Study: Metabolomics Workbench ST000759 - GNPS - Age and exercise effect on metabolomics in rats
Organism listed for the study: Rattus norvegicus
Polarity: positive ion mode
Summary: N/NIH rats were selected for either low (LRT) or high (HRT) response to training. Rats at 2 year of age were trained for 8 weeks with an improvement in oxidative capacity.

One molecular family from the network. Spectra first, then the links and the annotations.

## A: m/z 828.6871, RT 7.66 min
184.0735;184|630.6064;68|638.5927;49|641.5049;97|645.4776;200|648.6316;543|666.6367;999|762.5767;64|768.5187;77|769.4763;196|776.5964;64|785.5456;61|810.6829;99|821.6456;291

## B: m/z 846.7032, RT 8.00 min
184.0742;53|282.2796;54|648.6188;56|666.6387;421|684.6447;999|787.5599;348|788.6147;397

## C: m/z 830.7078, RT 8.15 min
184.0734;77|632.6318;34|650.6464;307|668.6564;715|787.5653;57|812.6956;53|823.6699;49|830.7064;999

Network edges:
C = A +H2 (2.0207)
B = C +O (15.9954)

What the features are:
A: Lipid HexCer 42:0;O4 (C48H95NO10, [M+H-H2O]+); chains and positions are not fixed.
C: Ion C48H96NO9+, likely [M+H]+ of C48H95NO9; structure open.
B: Ion C48H96NO10+, likely [M+H]+ of C48H95NO10; structure open.
